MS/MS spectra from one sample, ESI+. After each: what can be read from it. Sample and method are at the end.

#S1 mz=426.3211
355.2623 100 C24H35O2+ loss of H9NO3
373.2728 46 C24H37O3+ loss of 2 H2O + NH3
145.1010 11 C11H13+
119.0855 11 C9H11+
159.1167 10 C12H15+
213.1637 10 C16H21+
107.0854 10 C8H11+
81.0697 9 C6H9+
95.0854 9 C7H11+
105.0698 9 C8H9+
147.1167 7 C11H15+
131.0856 7 C10H11+
239.1792 7
337.2511 7 C24H33O+ loss of H11NO4
133.1010 6 C10H13+
185.1324 6 C14H17+
199.1482 6 C15H19+
157.1011 6 C12H13+
Annotation?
[M+NH4]+, C24H40O5, CC(CCC(=O)O)C1CCC2C3C(O)CC4CC(O)CCC4(C)C3CC(O)C12C, cholic acid [level 2]. tR 6.3 min.

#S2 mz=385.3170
385.3164 100 C20H41N4O3+ (precursor)
70.0651 55 C4H8N+
158.0923 29 C6H12N3O2+
116.0705 21 C5H10NO2+
112.0868 15 C5H10N3+
175.1189 14 C6H15N4O2+
57.0701 11 C4H9+
60.0557 10
115.0865 8 C5H11N2O+
326.2680 7 C19H36NO3+ loss of CH5N3
71.0856 7 C5H11+
72.0807 6 C4H10N+
130.0975 5 C5H12N3O+
95.0854 5 C7H11+
368.2886 5
85.1010 4 C6H13+
81.0698 4 C6H9+
71.0492 3 C4H7O+
Identity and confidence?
C14:0 N-Acyl Arginine, C20H40N4O3, [M+H]+, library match (level 2). SMILES CCCCCCCCCCCCCC(=O)NC(CCCN=C(N)N)C(=O)O Branching and double-bond position are not determined by this spectrum. tR 6.4 min.

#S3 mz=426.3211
355.2622 100 C24H35O2+ loss of H9NO3
373.2727 53 C24H37O3+ loss of 2 H2O + NH3
145.1011 11 C11H13+
213.1635 11 C16H21+
159.1167 10 C12H15+
105.0698 10 C8H9+
119.0854 10 C9H11+
107.0854 9 C8H11+
95.0855 8 C7H11+
133.1012 8 C10H13+
147.1168 7 C11H15+
199.1478 7 C15H19+
93.0698 7 C7H9+
81.0697 7 C6H9+
131.0854 6 C10H11+
245.1534 5
185.1321 5 C14H17+
337.2518 5 C24H33O+ loss of H11NO4
What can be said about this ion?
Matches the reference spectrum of cholic acid. Formula C24H40O5, ion [M+NH4]+, structure C1(O)CC2CC(O)CCC2(C)C2CC(O)C3(C)C(C(C)CCC(=O)O)CCC3C12. Isomers are not excluded. tR 6.3 min.

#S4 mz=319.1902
165.0909 100 C10H13O2+
301.1797 31 C19H25O3+ loss of H2O
203.1064 28 C13H15O2+
283.1687 21 C19H23O2+ loss of 2 H2O
149.0960 16 C10H13O+
319.1902 16 C19H27O4+ (precursor)
137.0961 12 C9H13O+
189.0907 11 C12H13O2+
177.0908 11 C11H13O2+
93.0698 9 C7H9+
55.0545 8 C4H7+
109.1011 7 C8H13+
107.0856 6 C8H11+
125.0961 5 C8H13O+
121.1012 5 C9H13+
67.0542 5 C5H7+
135.0805 5 C9H11O+
119.0856 5 C9H11+
What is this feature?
The ion is C19H27O4+. Estimated probability 1.00. tR 6.3 min.

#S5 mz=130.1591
130.1590 100 C8H20N+ (precursor)
88.1120 58 C5H14N+ loss of C3H6
87.0040 10
74.0963 8 C4H12N+ loss of C4H8
74.0236 7
57.0701 7 C4H9+ loss of C4H11N
84.0807 6
What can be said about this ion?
The ion is C8H20N+. Estimated probability 1.00. tR 6.3 min.

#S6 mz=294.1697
277.1432 100 C16H21O4+ loss of NH3
259.1324 68 C16H19O3+ loss of H2O + NH3
231.1377 60 C15H19O2+ loss of CH5NO2
165.0907 24 C10H13O2+
241.1218 17 C16H17O2+ loss of 2 H2O + NH3
203.1064 16 C13H15O2+ loss of C3H9NO2
189.0909 15 C12H13O2+
217.1210 12
226.0999 11
215.1064 11 C14H15O2+ loss of C2H9NO2
93.0698 10 C7H9+
55.0544 10 C4H7+
189.1273 10 C13H17O+
203.1424 8 C14H19O+ loss of C2H5NO3
276.2037 8
213.1259 7
151.0751 6 C9H11O2+
83.0492 6 C5H7O+
Identity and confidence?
The ion is C16H24NO4+. Estimated probability 1.00. tR 6.3 min.

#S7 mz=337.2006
165.0909 100 C10H13O2+
203.1062 37 C13H15O2+
301.1795 34 C19H25O3+ loss of 2 H2O
319.1921 32
81.0697 21 C6H9+
107.0854 21 C8H11+
283.1689 21 C19H23O2+ loss of 3 H2O
95.0853 20 C7H11+
119.0853 19 C9H11+
301.2149 18
93.0697 18 C7H9+
79.0542 17 C6H7+
177.0903 17 C11H13O2+
67.0543 15 C5H7+
69.0699 15 C5H9+
149.0954 14 C10H13O+
189.0912 13 C12H13O2+
91.0541 13 C7H7+
Annotation?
The ion is C19H29O5+. Estimated probability 0.99. tR 6.3 min.

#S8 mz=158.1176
112.1120 100 C7H14N+ loss of CH2O2
86.0963 38 C5H12N+ loss of C3H4O2
56.0497 33 C3H6N+
69.0699 20 C5H9+ loss of C3H7NO2
102.0912 20 C5H12NO+ loss of C3H4O
102.0548 19 C4H8NO2+ loss of C4H8
158.1174 16 C8H16NO2+ (precursor)
57.0701 8 C4H9+
70.0651 8 C4H8N+ loss of C4H8O2
130.1225 6 C7H16NO+ loss of CO
Annotation?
Ion C8H16NO2+, likely [M+H]+ of C8H15NO2; structure open. Estimated probability 0.87. tR 6.3 min.
Structure candidates for C8H15NO2 [M+H]+, most likely first: 2-(ethenylamino)-4-methylpentanoic acid, C=CNC(CC(C)C)C(=O)O 0.13 | 2-methyl-4-(2-methylpropyl)-1,3-oxazolidin-5-one, CC(C)CC1NC(C)OC1=O 0.04 | not listed 0.83

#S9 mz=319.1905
165.0908 100 C10H13O2+
301.1794 26 C19H25O3+ loss of H2O
93.0698 25 C7H9+
203.1060 24 C13H15O2+
283.1686 19 C19H23O2+ loss of 2 H2O
319.1892 15 C19H27O4+ (precursor)
301.2159 15
149.0960 14 C10H13O+
81.0698 14 C6H9+
67.0543 13 C5H7+
91.0541 13 C7H7+
137.0959 13 C9H13O+
189.0910 13 C12H13O2+
135.0801 12 C9H11O+
55.0544 12 C4H7+
109.1010 11 C8H13+
105.0699 11 C8H9+
79.0542 10 C6H7+
Identity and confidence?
The ion is C19H27O4+. Estimated probability 1.00. tR 6.4 min.

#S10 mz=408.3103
355.2625 100 C24H35O2+ loss of 2 H2O + NH3
373.2730 53 C24H37O3+ loss of H2O + NH3
93.0697 13 C7H9+
81.0698 13 C6H9+
145.1010 13 C11H13+
105.0697 12 C8H9+
213.1636 11 C16H21+
159.1172 10 C12H15+
119.0853 10 C9H11+
107.0854 9 C8H11+
199.1475 9 C15H19+
95.0855 9 C7H11+
147.1168 8 C11H15+
149.0964 8 C10H13O+
157.1013 8 C12H13+
67.0542 8 C5H7+
121.1010 8 C9H13+
131.0852 7 C10H11+
Annotation?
The ion is C24H42NO4+. Estimated probability 1.00. tR 6.3 min.
Structure candidates for C24H38O4 [M+NH4]+, most likely first: Apocholic acid, CC(CCC(=O)O)C1CCC2=C3CCC4CC(O)CCC4(C)C3CC(O)C21C 0.37 | 7alpha-hydroxy-3-oxo-5beta-cholan-24-oate, CC(CCC(=O)O)C1CCC2C3C(O)CC4CC(=O)CCC4(C)C3CCC12C 0.07 | not listed 0.56

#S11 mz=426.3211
355.2622 100 C24H35O2+ loss of H9NO3
373.2740 43 C24H37O3+ loss of 2 H2O + NH3
107.0854 18 C8H11+
81.0699 17 C6H9+
95.0857 14 C7H11+
145.1012 14 C11H13+
105.0700 14 C8H9+
147.1163 13 C11H15+
213.1637 13 C16H21+
199.1478 12 C15H19+
119.0855 12 C9H11+
93.0698 11 C7H9+
133.1013 11 C10H13+
159.1166 10 C12H15+
185.1324 10 C14H17+
173.1325 10 C13H17+
67.0542 9 C5H7+
157.1010 9 C12H13+
Identity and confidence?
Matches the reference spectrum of cholic acid. Formula C24H40O5, ion [M+NH4]+, structure CC(CCC(=O)O)C1CCC2C3C(O)CC4CC(O)CCC4(C)C3CC(O)C12C. tR 6.4 min.

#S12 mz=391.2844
355.2625 100 C24H35O2+ loss of 2 H2O
91.0541 24 C7H7+
213.1640 17 C16H21+
159.1165 17 C12H15+
373.2731 16 C24H37O3+ loss of H2O
95.0855 16 C7H11+
107.0852 15 C8H11+
119.0857 15 C9H11+
133.1009 15 C10H13+
105.0697 15 C8H9+
147.1164 14 C11H15+
93.0698 13 C7H9+
145.1012 13 C11H13+
81.0698 12 C6H9+
131.0856 11 C10H11+
58.0653 10
157.1013 9 C12H13+
121.1013 9 C9H13+
Which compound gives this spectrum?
C24H40O5, seen as [M+H-H2O]+. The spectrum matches cholic acid, CC(CCC(=O)O)C1CCC2C3C(O)CC4CC(O)CCC4(C)C3CC(O)C12C (MSI level 2). Stereochemistry is not determined. tR 6.3 min.

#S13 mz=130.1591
130.1589 100 C8H20N+ (precursor)
88.1120 54 C5H14N+ loss of C3H6
87.0040 11
74.0963 8 C4H12N+ loss of C4H8
57.0701 7 C4H9+ loss of C4H11N
84.0806 6
74.0235 6
77.9989 3
113.9634 3
Identity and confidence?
The ion is C8H20N+. Estimated probability 1.00. tR 6.3 min.

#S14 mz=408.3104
355.2624 100 C24H35O2+ loss of 2 H2O + NH3
373.2734 38 C24H37O3+ loss of H2O + NH3
95.0855 20 C7H11+
145.1008 18 C11H13+
107.0854 17 C8H11+
93.0698 16 C7H9+
159.1170 15 C12H15+
105.0698 14 C8H9+
119.0857 14 C9H11+
147.1165 12 C11H15+
354.2488 12
157.1010 11 C12H13+
81.0697 10 C6H9+
133.1010 9 C10H13+
67.0543 9 C5H7+
109.1012 8 C8H13+
185.1319 8 C14H17+
337.2527 8 C24H33O+ loss of H9NO3
What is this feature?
The ion is C24H42NO4+. Estimated probability 1.00. tR 6.2 min.
Structure candidates for C24H38O4 [M+NH4]+, most likely first: Apocholic acid, CC(CCC(=O)O)C1CCC2=C3CCC4CC(O)CCC4(C)C3CC(O)C21C 0.37 | 7alpha-hydroxy-3-oxo-5beta-cholan-24-oate, CC(CCC(=O)O)C1CCC2C3C(O)CC4CC(=O)CCC4(C)C3CCC12C 0.07 | not listed 0.56

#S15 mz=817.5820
355.2623 100 C24H35O2+
373.2728 75 C24H37O3+
159.1167 12 C12H15+
213.1635 12 C16H21+
119.0855 11 C9H11+
145.1011 11 C11H13+
107.0853 10 C8H11+
105.0697 9 C8H9+
133.1010 8 C10H13+
95.0853 8 C7H11+
199.1478 8 C15H19+
81.0698 8 C6H9+
147.1168 7 C11H15+
337.2515 7 C24H33O+
185.1321 6 C14H17+
245.1533 6 C16H21O2+
157.1011 6 C12H13+
131.0855 6 C10H11+
Identity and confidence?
The ion is C48H81O10+. Estimated probability 1.00. tR 6.3 min.
Structure candidates for C24H40O5 [2M+H]+, most likely first: Muricholic acid, CC(CCC(=O)O)C1CCC2C3C(O)C(O)C4CC(O)CCC4(C)C3CCC12C 0.30 | 3a,4b,7a-trihydroxy-5b-cholanoic acid, CC(CCC(=O)O)C1CCC2C3C(O)CC4C(O)C(O)CCC4(C)C3CCC12C 0.03 | not listed 0.67

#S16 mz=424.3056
371.2573 100 C24H35O3+ loss of 2 H2O + NH3
353.2467 37 C24H33O2+ loss of H9NO3
424.3056 15 C24H42NO5+ (precursor)
335.2362 10 C24H31O+ loss of H11NO4
159.1167 7 C12H15+
389.2689 6
157.1013 5 C12H13+
107.0854 5 C8H11+
145.1007 5 C11H13+
95.0855 5 C7H11+
119.0856 5 C9H11+
133.1008 5 C10H13+
211.1481 5 C16H19+
185.1328 4 C14H17+
197.1325 4 C15H17+
105.0698 4 C8H9+
81.0698 4 C6H9+
Which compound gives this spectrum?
Putatively 3-Dehydrocholic acid (C24H38O5, [M+NH4]+): CC(CCC(=O)O)C1CCC2C3C(O)CC4CC(=O)CCC4(C)C3CC(O)C12C. tR 6.3 min.

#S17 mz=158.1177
112.1120 100 C7H14N+ loss of CH2O2
56.0497 45 C3H6N+
86.0963 42 C5H12N+ loss of C3H4O2
102.0549 23 C4H8NO2+ loss of C4H8
69.0699 22 C5H9+ loss of C3H7NO2
158.1176 16 C8H16NO2+ (precursor)
102.0912 11 C5H12NO+ loss of C3H4O
70.0651 10 C4H8N+ loss of C4H8O2
130.1226 6 C7H16NO+ loss of CO
57.0700 5 C4H9+
Which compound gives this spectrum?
Ion C8H16NO2+, likely [M+H]+ of C8H15NO2; structure open. Estimated probability 0.87. tR 6.4 min.
Structure candidates for C8H15NO2 [M+H]+, most likely first: 2-(ethenylamino)-4-methylpentanoic acid, C=CNC(CC(C)C)C(=O)O 0.13 | 2-methyl-4-(2-methylpropyl)-1,3-oxazolidin-5-one, CC(C)CC1NC(C)OC1=O 0.04 | not listed 0.83

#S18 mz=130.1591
130.1590 100 C8H20N+ (precursor)
88.1120 56 C5H14N+ loss of C3H6
87.0040 14
74.0964 7 C4H12N+ loss of C4H8
57.0701 6 C4H9+ loss of C4H11N
74.0236 6
84.0807 4
113.9637 3
86.0963 2 C5H12N+ loss of C3H8
What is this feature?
The ion is C8H20N+. Estimated probability 1.00. tR 6.4 min.

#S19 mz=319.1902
165.0909 100 C10H13O2+
301.1796 36 C19H25O3+ loss of H2O
203.1065 27 C13H15O2+
283.1689 20 C19H23O2+ loss of 2 H2O
149.0961 15 C10H13O+
319.1899 14 C19H27O4+ (precursor)
137.0960 12 C9H13O+
189.0907 11 C12H13O2+
177.0909 10 C11H13O2+
55.0544 7 C4H7+
109.1010 7 C8H13+
93.0698 6 C7H9+
125.0961 6 C8H13O+
119.0853 6 C9H11+
81.0698 5 C6H9+
191.1065 5 C12H15O2+
107.0853 5 C8H11+
121.1012 5 C9H13+
Which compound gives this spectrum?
The ion is C19H27O4+. Estimated probability 1.00. tR 6.3 min.

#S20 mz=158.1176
112.1120 100 C7H14N+ loss of CH2O2
56.0497 43 C3H6N+
86.0964 41 C5H12N+ loss of C3H4O2
102.0549 22 C4H8NO2+ loss of C4H8
69.0699 20 C5H9+ loss of C3H7NO2
158.1174 17 C8H16NO2+ (precursor)
102.0913 14 C5H12NO+ loss of C3H4O
70.0651 9 C4H8N+ loss of C4H8O2
57.0701 6 C4H9+
130.1228 6 C7H16NO+ loss of CO
Which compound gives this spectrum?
Ion C8H16NO2+, likely [M+H]+ of C8H15NO2; structure open. Estimated probability 0.87. tR 6.4 min.
Structure candidates for C8H15NO2 [M+H]+, most likely first: 2-(ethenylamino)-4-methylpentanoic acid, C=CNC(CC(C)C)C(=O)O 0.13 | 2-methyl-4-(2-methylpropyl)-1,3-oxazolidin-5-one, CC(C)CC1NC(C)OC1=O 0.04 | not listed 0.83

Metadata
Sample origin: Mus musculus
Acquired on: Q Exactive
Study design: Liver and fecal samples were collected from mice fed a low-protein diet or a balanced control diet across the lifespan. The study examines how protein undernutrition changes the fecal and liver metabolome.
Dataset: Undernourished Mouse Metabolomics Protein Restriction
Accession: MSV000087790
